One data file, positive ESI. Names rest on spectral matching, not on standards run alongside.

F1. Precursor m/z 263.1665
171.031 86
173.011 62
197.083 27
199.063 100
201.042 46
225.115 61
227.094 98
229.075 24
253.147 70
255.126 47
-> No annotation. RT = 346 s

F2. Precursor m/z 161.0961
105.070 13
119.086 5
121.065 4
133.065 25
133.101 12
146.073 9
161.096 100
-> Ion formula C11H13O+; adduct and structure open. RT = 346 s.
Peak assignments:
- 105.070: C8H9+
- 119.086: C9H11+
- 121.065: C8H9O+
- 133.065: C9H9O+
- 133.101: C10H13+
- 146.073: C10H10O+•
- 161.096: C11H13O+ (precursor)

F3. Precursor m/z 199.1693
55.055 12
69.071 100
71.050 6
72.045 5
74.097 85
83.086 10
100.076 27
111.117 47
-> C12H23O2+; most likely C12H22O2 as [M+H]+. No structure assigned. RT = 358 s.
Peak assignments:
- 55.055: C4H7+
- 69.071: C5H9+
- 71.050: C4H7O+
- 83.086: C6H11+
- 111.117: C8H15+

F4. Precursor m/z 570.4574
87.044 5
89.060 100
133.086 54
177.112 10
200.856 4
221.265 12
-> C29H64NO9+; most likely C29H60O9 as [M+NH4]+. No structure assigned. RT = 358 s.
Possible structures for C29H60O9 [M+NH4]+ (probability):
- CCCCCCCCCCCC(C)OCCOCCOCCOCCOCCOCCOCCOCCO: 26%
- CCCCCCCCCCCCCOCCOCCOCCOCCOCCOCCOCCOCCO: 14%
- CCCCCCCCCCC(CC)OCCOCCOCCOCCOCCOCCOCCOCCO (in silico): 4%
- CCCCCCC(CCCCCC)OCCOCCOCCOCCOCCOCCOCCOCCO (in silico): 3%
- something else: 53%
Peak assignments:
- 87.044: C4H7O2+
- 89.060: C4H9O2+
- 133.086: C6H13O3+
- 177.112: C8H17O4+

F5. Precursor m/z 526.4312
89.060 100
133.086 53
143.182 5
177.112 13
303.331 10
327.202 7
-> C27H60NO8+; most likely C27H56O8 as [M+NH4]+. No structure assigned. Likely class: Organooxygen compounds. RT = 359 s.
Possible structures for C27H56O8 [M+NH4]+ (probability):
- CCCCCCCCCCCCCOCCOCCOCCOCCOCCOCCOCCO: 19%
- CCCCCCCCCCCC(C)OCCOCCOCCOCCOCCOCCOCCO (in silico): 10%
- something else: 71%
Peak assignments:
- 327.202: C14H31O8+

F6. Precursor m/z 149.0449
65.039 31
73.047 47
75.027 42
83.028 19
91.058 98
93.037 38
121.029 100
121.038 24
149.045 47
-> Not annotated. RT = 364 s

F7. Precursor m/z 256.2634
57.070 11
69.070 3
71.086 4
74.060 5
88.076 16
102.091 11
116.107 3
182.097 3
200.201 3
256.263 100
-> Putatively Palmitamide (C16H33NO, [M+H]+): CCCCCCCCCCCCCCCC(N)=O Branching and double-bond position are not determined by this spectrum. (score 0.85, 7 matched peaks). RT = 365 s.
Peak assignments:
- 57.070: C4H9+
- 69.070: C5H9+
- 71.086: C5H11+
- 74.060: C3H8NO+
- 88.076: C4H10NO+
- 102.091: C5H12NO+
- 116.107: C6H14NO+
- 256.263: C16H34NO+ (precursor)

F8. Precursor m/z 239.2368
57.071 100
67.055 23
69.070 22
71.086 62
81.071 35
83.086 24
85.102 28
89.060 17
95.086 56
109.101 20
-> Ion formula C16H31O+; adduct and structure open. Likely class: Fatty Acyls. RT = 368 s.
Peak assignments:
- 57.071: C4H9+
- 67.055: C5H7+
- 69.070: C5H9+
- 71.086: C5H11+
- 81.071: C6H9+
- 83.086: C6H11+
- 85.102: C6H13+
- 95.086: C7H11+
- 109.101: C8H13+

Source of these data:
The study covers: Botrytis cinerea, Bacillus subtilis
MS platform: Q Exactive HF
Method: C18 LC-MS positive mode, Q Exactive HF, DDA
Project: Botrytis-Bacillus - Interaction
Tags: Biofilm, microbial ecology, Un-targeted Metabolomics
